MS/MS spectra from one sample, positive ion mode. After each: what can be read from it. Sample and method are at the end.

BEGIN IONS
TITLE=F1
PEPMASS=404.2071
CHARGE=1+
404.2076 38 precursor
387.1803 100 C22H27O6+
369.1708 8 C22H25O5+
281.1024 8 C14H17O6+
267.1232 33 C14H19O5+
147.0658 13 C6H11O4+
129.0548 10 C6H9O3+
121.0652 56 C8H9O+
105.0707 71 C8H9+
93.0709 8 C7H9+
END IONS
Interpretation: C22H30NO6+; most likely C22H26O6 as [M+NH4]+. No structure assigned. Confidence 0.99. RT 28 s.
Candidates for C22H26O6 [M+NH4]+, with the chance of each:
Cc1ccc(C2OC3COC(c4ccc(C)cc4)OC3C(C(O)CO)O2)cc1 0.47
Cc1cccc(C2OC3COC(c4cccc(C)c4)OC3C(C(O)CO)O2)c1 0.06
Cc1ccccc1C1OC2COC(c3ccccc3C)OC2C(C(O)CO)O1 0.05
Cc1ccc(C2OCC(C3OC(c4ccc(C)cc4)OC3C(O)CO)O2)cc1 0.04
none of these 0.38

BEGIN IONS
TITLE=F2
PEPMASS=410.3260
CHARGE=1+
410.3268 40 precursor
393.3174 8
375.2898 13 C24H39O3+
357.2795 100 C24H37O2+
339.2680 10 C24H35O+
321.2596 3
275.2014 3
243.2134 3
215.1793 3
195.1227 5
END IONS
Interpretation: [M+NH4]+ of C24H40O4: ChenoDeoxyCholic acid, CC(CCC(=O)O)C1CCC2C3C(O)CC4CC(O)CCC4(C)C3CCC12C, or an isomer much like it. Confidence 0.94. RT 40 s.
Candidates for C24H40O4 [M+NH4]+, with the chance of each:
Deoxycholic acid, CC(CCC(=O)O)C1CCC2C3CCC4CC(O)CCC4(C)C3CC(O)C12C 0.30
ChenoDeoxyCholic acid, CC(CCC(=O)O)C1CCC2C3C(O)CC4CC(O)CCC4(C)C3CCC12C 0.11
Hyodeoxycholic acid, CC(CCC(=O)O)C1CCC2C3CC(O)C4CC(O)CCC4(C)C3CCC12C 0.09
11beta,12beta-Dihydroxy-5beta-cholan-24-oic Acid, CC(CCC(=O)O)C1CCC2C3CCC4CCCCC4(C)C3C(O)C(O)C12C 0.05
CC(CCC(=O)O)C1CCC2C3CCC4CC(O)CCC4(C)C3C(O)CC12C 0.05
none of these 0.40

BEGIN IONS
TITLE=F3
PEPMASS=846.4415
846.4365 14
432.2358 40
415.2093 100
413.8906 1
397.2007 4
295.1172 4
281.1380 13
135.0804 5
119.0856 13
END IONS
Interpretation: Unknown. RT 43 s.

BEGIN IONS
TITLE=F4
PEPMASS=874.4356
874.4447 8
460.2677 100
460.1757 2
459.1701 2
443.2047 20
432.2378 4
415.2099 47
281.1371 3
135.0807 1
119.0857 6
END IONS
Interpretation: No confident match or formula. RT 44 s.

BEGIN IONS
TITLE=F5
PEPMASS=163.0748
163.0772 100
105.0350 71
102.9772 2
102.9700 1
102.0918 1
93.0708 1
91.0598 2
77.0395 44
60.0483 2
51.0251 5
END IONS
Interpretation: Unassigned. RT 55 s.

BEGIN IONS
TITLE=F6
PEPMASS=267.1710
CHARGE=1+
267.1724 20 precursor
211.1098 18 C8H20O4P+ (piece *OP(=O)(OCCCC)OCCCC)
155.0469 19 C4H12O4P+
98.9851 100 H4O4P+
80.9750 6
57.0730 2
END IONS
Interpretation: [M+H]+ of C12H27O4P: Tributyl phosphate, CCCCOP(=O)(OCCCC)OCCCC. Confidence 0.92. RT 60 s.
Candidates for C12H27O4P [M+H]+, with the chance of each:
Tributyl phosphate, CCCCOP(=O)(OCCCC)OCCCC 0.92
none of these 0.08

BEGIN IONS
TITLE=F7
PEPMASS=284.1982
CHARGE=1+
267.1724 64 C12H28O4P+
211.1096 35 C8H20O4P+ (piece *OP(=O)(OCCCC)OCCCC)
155.0467 29 C4H12O4P+
98.9851 100 H4O4P+
80.9746 4
57.0727 1
END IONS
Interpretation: [M+NH4]+ of C12H27O4P: Tributyl phosphate, CCCCOP(=O)(OCCCC)OCCCC. Class: Organic phosphoric acids and derivatives. Confidence 0.96. RT 66 s.
Candidates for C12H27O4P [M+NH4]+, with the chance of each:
Tributyl phosphate, CCCCOP(=O)(OCCCC)OCCCC 0.96
none of these 0.04

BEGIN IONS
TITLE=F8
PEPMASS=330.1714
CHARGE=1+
330.1708 4 precursor
313.1429 74 C19H21O4+
295.2648 2
289.1544 51
239.0683 6
233.0917 5
205.0851 34 C12H13O3+
149.0230 100 C8H5O3+
121.0277 2
91.0551 68 C7H7+
END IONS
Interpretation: [M+NH4]+ of C19H20O4: Benzyl butyl phthalate, CCCCOC(=O)c1ccccc1C(=O)OCc1ccccc1, or an isomer much like it. Class: Benzene and substituted derivatives. Confidence 0.98. RT 66 s.
Candidates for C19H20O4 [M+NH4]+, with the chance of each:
Benzyl butyl phthalate, CCCCOC(=O)c1ccccc1C(=O)OCc1ccccc1 0.98
none of these 0.02

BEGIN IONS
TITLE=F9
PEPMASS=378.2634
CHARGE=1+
378.2626 69 precursor
361.3046 1
279.1603 1
279.0934 12
201.0465 2
111.0904 1
100.1131 100 C6H14N+
83.0872 10
55.0564 3
END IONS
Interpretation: C22H36NO4+; most likely C22H35NO4 as [M+H]+. No structure assigned. Class: Benzene and substituted derivatives. Confidence 0.94. RT 67 s.

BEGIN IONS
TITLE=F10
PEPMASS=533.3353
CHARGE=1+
533.3397 89 precursor
516.3770 4
516.3529 2
515.3661 2
477.2154 2
267.1714 100 C12H28O4P+
267.1390 2
211.1075 41
155.0472 29 C4H12O4P+
98.9846 39 H4O4P+
END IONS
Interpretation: Ion formula C24H55O8P2+; adduct and structure open. Class: Organic phosphoric acids and derivatives. Confidence 0.93. RT 69 s.

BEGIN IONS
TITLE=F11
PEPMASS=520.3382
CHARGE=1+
520.3387 100 precursor
518.6813 1
502.3296 19 C26H49NO6P+
443.2540 1
337.2736 2
258.1095 1
184.0732 54 C5H15NO4P+
125.0000 3 C2H6O4P+
104.1080 8 C5H14NO+
86.0976 2 C5H12N+
END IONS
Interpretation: LPC 18:2, C26H50NO7P, [M+H]+; lysophosphatidylcholine by its class-specific fragments. RT 71 s.

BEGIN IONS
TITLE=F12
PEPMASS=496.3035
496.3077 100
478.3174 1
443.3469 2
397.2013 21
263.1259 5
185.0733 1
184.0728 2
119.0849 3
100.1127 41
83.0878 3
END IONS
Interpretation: Unknown. RT 73 s.

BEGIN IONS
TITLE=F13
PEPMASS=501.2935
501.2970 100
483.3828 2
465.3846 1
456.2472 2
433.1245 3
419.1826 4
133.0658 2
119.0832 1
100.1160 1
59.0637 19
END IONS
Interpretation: No confident match or formula. RT 74 s.

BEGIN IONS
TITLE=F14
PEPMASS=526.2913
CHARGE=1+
526.2927 100 precursor
509.3815 2
508.2830 12 C27H43NO6P+
467.2757 5
385.2729 25
354.2789 2
143.0842 1
133.1019 1 C10H13+
119.0863 1 C9H11+
100.1128 1 C6H14N+
END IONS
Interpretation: Lipid: LPE 22:6 (C27H44NO7P, [M+H]+). RT 75 s.

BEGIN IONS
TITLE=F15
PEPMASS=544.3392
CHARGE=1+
544.3384 100 precursor
542.6096 1
526.3290 20 C28H49NO6P+
485.2539 1
258.1101 1
184.0732 36 C5H15NO4P+
166.0630 1
124.9997 2 C2H6O4P+
104.1077 9 C5H14NO+
86.0976 2 C5H12N+
END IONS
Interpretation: lysophosphatidylcholine; LPC 20:4; C28H50NO7P; [M+H]+. RT 79 s.

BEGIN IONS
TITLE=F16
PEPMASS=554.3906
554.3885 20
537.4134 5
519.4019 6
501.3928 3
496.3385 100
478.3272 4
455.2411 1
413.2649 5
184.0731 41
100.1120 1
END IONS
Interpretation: No confident match or formula. RT 84 s.

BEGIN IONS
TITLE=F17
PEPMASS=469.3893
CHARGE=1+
469.3884 100 precursor
451.3773 10 C28H51O4+
433.3664 71 C28H49O3+
415.3572 58 C28H47O2+
397.3467 12 C28H45O+
367.3572 12 C24H47O2+
349.3460 7 C24H45O+
349.1665 10
291.2319 12
263.2374 6 C18H31O+
END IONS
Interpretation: C28H53O5+; most likely C28H52O5 as [M+H]+. No structure assigned. Confidence 0.86. RT 89 s.

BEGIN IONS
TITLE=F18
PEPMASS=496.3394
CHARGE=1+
496.3380 100 precursor
494.7615 5
478.3286 68 C24H49NO6P+
419.2556 5 C21H40O6P+
313.2742 13 C19H37O3+
258.1101 6 C8H21NO6P+
184.0726 65 C5H15NO4P+
125.0000 10 C2H6O4P+
104.1074 21 C5H14NO+
86.0977 6
END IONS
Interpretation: Level 3: LPC 16:0 | C24H50NO7P | [M+H]+. RT 95 s.

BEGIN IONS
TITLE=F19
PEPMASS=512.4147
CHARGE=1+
512.4153 100 precursor
510.7902 1
495.3899 17 C26H55O8+
327.2018 62 C14H31O8+
283.1751 3 C12H27O7+
239.1490 2
221.1379 2
177.1122 8 C8H17O4+
133.0861 16 C6H13O3+
89.0609 8 C4H9O2+
END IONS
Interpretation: C26H58NO8+; most likely C26H54O8 as [M+NH4]+. No structure assigned. Class: Organooxygen compounds. Confidence 0.97. RT 95 s.
Candidates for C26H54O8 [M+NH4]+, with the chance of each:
Dodecylheptaglycol, CCCCCCCCCCCCOCCOCCOCCOCCOCCOCCOCCO 0.18
CCCCCCCCCCC(C)OCCOCCOCCOCCOCCOCCOCCO (in silico) 0.07
CCCCCCCC(CCCC)OCCOCCOCCOCCOCCOCCOCCO 0.06
none of these 0.69

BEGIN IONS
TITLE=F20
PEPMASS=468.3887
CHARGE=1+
468.3904 100 precursor
451.3630 29 C24H51O7+
283.1758 80 C12H27O7+
239.1492 3
221.1403 1
195.1236 2
177.1127 10
133.0866 17
89.0612 11
END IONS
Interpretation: C24H54NO7+; most likely C24H50O7 as [M+NH4]+. No structure assigned. Class: Organooxygen compounds. Confidence 0.98. RT 96 s.
Candidates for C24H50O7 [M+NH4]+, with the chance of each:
Hexaethylene glycol monododecyl ether, CCCCCCCCCCCCOCCOCCOCCOCCOCCOCCO 0.45
CCCCCCCCCCC(C)OCCOCCOCCOCCOCCOCCO (in silico) 0.04
CCCCCCCC(CCCC)OCCOCCOCCOCCOCCOCCO 0.03
none of these 0.48

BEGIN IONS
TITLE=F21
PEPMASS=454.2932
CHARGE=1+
454.2924 100 precursor
436.2799 20 C21H43NO6P+
419.3505 2
413.2622 1
401.3387 2
393.2401 6 C19H38O6P+
313.2733 63 C19H37O3+
282.2788 4 C18H36NO+
219.1768 1
100.1133 5 C6H14N+
END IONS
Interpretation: Level 3: LPE 16:0 | C21H44NO7P | [M+H]+. RT 99 s.

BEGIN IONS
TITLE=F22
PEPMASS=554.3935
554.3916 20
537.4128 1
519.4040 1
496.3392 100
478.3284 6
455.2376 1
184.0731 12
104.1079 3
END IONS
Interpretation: Not annotated. RT 100 s.

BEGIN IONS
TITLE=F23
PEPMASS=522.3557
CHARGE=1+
522.3543 100 precursor
520.6938 2
504.3447 28 C26H51NO6P+
445.2709 1
339.2895 4 C21H39O3+
258.1100 2 C8H21NO6P+
184.0730 46 C5H15NO4P+
124.9997 3 C2H6O4P+
104.1078 11 C5H14NO+
86.0978 2
END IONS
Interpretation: [M+H]+ of LPC 18:1, C26H52NO7P (rule-based lipid annotation). RT 101 s.

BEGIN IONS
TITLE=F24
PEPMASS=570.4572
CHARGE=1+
570.4556 100 precursor
553.4300 11 C29H61O9+
512.3618 4
371.2279 60 C16H35O9+
327.2016 3 C14H31O8+
283.1753 2
221.1381 3 C10H21O5+
177.1125 10 C8H17O4+
133.0866 15 C6H13O3+
89.0612 7
END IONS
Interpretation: C29H64NO9+; most likely C29H60O9 as [M+NH4]+. No structure assigned. Class: Organooxygen compounds. Confidence 0.96. RT 110 s.
Candidates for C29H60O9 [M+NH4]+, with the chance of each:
CCCCCCCCCCCC(C)OCCOCCOCCOCCOCCOCCOCCOCCO 0.23
CCCCCCCCCCCCCOCCOCCOCCOCCOCCOCCOCCOCCO 0.06
CCCCCCC(CCCCCC)OCCOCCOCCOCCOCCOCCOCCOCCO (in silico) 0.03
none of these 0.68

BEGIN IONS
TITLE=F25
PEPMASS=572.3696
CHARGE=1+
572.3661 100 precursor
555.4363 4
554.3610 6 C30H53NO6P+
373.2305 20
372.2290 16 C19H35NO4P+
371.2292 6
184.0734 12 C5H15NO4P+
177.1102 4
133.0844 6
113.0970 4 C7H13O+
END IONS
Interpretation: [M+H]+ of LPC 22:4, C30H54NO7P (rule-based lipid annotation). RT 110 s.

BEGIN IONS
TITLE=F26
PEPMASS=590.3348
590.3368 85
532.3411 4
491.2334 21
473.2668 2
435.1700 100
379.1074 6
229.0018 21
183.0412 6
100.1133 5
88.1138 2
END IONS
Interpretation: No confident match or formula. RT 113 s.

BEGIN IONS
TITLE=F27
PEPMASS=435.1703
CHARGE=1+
435.1695 100 precursor
417.3364 4
417.1536 4
379.1094 8 C15H25O7P2+
352.1994 5
229.0032 62 C5H11O6P2+
183.0418 21
165.0309 14 C5H10O4P+
147.0198 5 C5H8O3P+
117.0119 8
END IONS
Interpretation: C19H33O7P2+; most likely C19H32O7P2 as [M+H]+. No structure assigned. Class: Benzene and substituted derivatives. Confidence 0.93. RT 114 s.
Candidates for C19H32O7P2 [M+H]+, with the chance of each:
CC(C)(C)c1ccc(OP2OCC(CO)(COP(O)O)CO2)c(C(C)(C)C)c1 (in silico) 0.20
none of these 0.80

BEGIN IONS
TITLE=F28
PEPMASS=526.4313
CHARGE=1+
526.4297 100 precursor
509.4035 18 C27H57O8+
509.1870 4
327.2018 77 C14H31O8+
283.1745 3 C12H27O7+
239.1500 3
221.1382 3
177.1122 11
133.0864 22
89.0615 11
END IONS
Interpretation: C27H60NO8+; most likely C27H56O8 as [M+NH4]+. No structure assigned. Confidence 0.92. RT 115 s.

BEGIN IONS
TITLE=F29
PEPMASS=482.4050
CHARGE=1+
482.4046 90 precursor
480.8747 1
465.3786 41 C25H53O7+
283.1755 100 C12H27O7+
239.1483 5 C10H23O6+
221.1396 2
195.1228 4 C8H19O5+
177.1124 16
133.0863 29
89.0615 17
END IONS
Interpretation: C25H56NO7+; most likely C25H52O7 as [M+NH4]+. No structure assigned. Class: Organooxygen compounds. Confidence 0.94. RT 122 s.
Candidates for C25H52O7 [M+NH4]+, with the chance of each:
CCCCCCCCCCCCCOCCOCCOCCOCCOCCOCCO 0.22
CCCCCCCCCCCC(C)OCCOCCOCCOCCOCCOCCO (in silico) 0.10
none of these 0.68

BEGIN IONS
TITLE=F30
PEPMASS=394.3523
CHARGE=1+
394.3538 48 precursor
377.3272 69 C21H45O5+
195.1230 100 C8H19O5+
177.1118 7
151.0961 4 C6H15O4+
133.0862 21
107.0706 1
89.0608 18
END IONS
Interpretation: C21H48NO5+; most likely C21H44O5 as [M+NH4]+. No structure assigned. Class: Organooxygen compounds. Confidence 0.95. RT 127 s.
Candidates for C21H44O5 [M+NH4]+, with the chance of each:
2-[2-[2-(2-tridecoxyethoxy)ethoxy]ethoxy]ethanol, CCCCCCCCCCCCCOCCOCCOCCOCCO 0.26
2-[2-[2-[2-(11-methyldodecoxy)ethoxy]ethoxy]ethoxy]ethanol, CC(C)CCCCCCCCCCOCCOCCOCCOCCO 0.03
none of these 0.71

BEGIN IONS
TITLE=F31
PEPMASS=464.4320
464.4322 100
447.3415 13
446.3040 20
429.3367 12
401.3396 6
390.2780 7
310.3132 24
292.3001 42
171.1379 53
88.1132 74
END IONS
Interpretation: Unknown. RT 127 s.

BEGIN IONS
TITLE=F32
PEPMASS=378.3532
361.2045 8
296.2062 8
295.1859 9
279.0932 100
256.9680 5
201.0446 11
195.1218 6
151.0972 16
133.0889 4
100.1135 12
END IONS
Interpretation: Unassigned. RT 132 s.

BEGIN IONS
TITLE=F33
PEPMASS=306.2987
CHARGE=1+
306.2993 41 precursor
289.2742 74 C17H37O3+
289.2268 2
289.1688 2
219.1805 2
171.1368 3
107.0714 100 C4H11O3+
89.0605 30
88.1128 4
57.0708 3
END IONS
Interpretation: C17H40NO3+; most likely C17H36O3 as [M+NH4]+. No structure assigned. Class: Organooxygen compounds. Confidence 0.95. RT 135 s.
Candidates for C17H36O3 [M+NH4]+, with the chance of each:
2-(2-tridecoxyethoxy)ethanol, CCCCCCCCCCCCCOCCOCCO 0.44
2-[2-(11-methyldodecoxy)ethoxy]ethanol, CC(C)CCCCCCCCCCOCCOCCO 0.03
none of these 0.53

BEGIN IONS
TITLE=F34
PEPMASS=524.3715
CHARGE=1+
524.3704 100 precursor
522.7004 3
506.3608 46 C26H53NO6P+
447.2883 3 C23H44O6P+
341.3056 7 C21H41O3+
258.1107 3 C8H21NO6P+
184.0733 47 C5H15NO4P+
125.0005 5 C2H6O4P+
104.1079 15 C5H14NO+
86.0978 3
END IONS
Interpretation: lysophosphatidylcholine; LPC 18:0; C26H54NO7P; [M+H]+. RT 137 s.

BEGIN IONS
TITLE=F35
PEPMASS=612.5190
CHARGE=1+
612.5147 35 precursor
595.4944 69 C36H67O6+
577.4838 100 C36H65O5+
559.4719 55 C36H63O4+
541.4616 5 C36H61O3+
525.3746 21
435.3477 19
405.3737 14 C27H49O2+
391.3561 16 C26H47O2+
279.2331 17 C18H31O2+
END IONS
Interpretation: C36H70NO6+; most likely C36H66O6 as [M+NH4]+. No structure assigned. Confidence 0.86. RT 138 s.

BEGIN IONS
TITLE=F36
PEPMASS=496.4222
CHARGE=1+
496.4210 100 precursor
479.3945 26 C26H55O7+
283.1757 79 C12H27O7+
239.1496 3
221.1393 1
195.1230 2
184.0737 1
177.1126 10
133.0863 18
89.0611 10
END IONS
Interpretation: C26H58NO7+; most likely C26H54O7 as [M+NH4]+. No structure assigned. Class: Organooxygen compounds. Confidence 0.99. RT 142 s.
Candidates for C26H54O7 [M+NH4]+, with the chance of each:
3,6,9,12,15,18-Hexaoxadotriacontan-1-ol, CCCCCCCCCCCCCCOCCOCCOCCOCCOCCOCCO 0.30
CCCCCCCCCCCCC(C)OCCOCCOCCOCCOCCOCCO (in silico) 0.07
none of these 0.63

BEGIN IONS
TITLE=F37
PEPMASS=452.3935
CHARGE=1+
452.3958 94 precursor
435.3691 52 C24H51O6+
239.1496 100 C10H23O6+
195.1230 3
177.1130 7
151.0976 2
133.0863 22
89.0616 15
END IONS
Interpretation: C24H54NO6+; most likely C24H50O6 as [M+NH4]+. No structure assigned. Confidence 0.98. RT 152 s.
Candidates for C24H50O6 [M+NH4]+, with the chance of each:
CCCCCCCCCCCCCCOCCOCCOCCOCCOCCO 0.43
CCCCCCCCCCCCC(C)OCCOCCOCCOCCOCCO (in silico) 0.05
none of these 0.52

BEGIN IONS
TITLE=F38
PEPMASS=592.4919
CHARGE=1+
592.4916 36 precursor
575.4647 78 C36H63O5+
557.4567 100 C36H61O4+
539.4443 14 C36H59O3+
521.4337 6 C36H57O2+
475.3808 11 C30H51O4+
461.3636 13 C29H49O4+
403.3590 18 C27H47O2+
389.3424 6 C26H45O2+
279.2333 14 C18H31O2+
END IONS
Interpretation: C36H66NO5+; most likely C36H62O5 as [M+NH4]+. No structure assigned. Confidence 0.92. RT 153 s.

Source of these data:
Species: Homo sapiens
Study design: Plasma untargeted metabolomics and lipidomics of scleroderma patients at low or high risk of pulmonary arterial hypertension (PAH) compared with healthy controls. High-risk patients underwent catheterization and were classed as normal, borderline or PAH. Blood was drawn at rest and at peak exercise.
This injection: method: reversed-phase LC-MS, positive mode, QTOF; clinical group: healthy control; treatment: peak exercise; material: plasma
Data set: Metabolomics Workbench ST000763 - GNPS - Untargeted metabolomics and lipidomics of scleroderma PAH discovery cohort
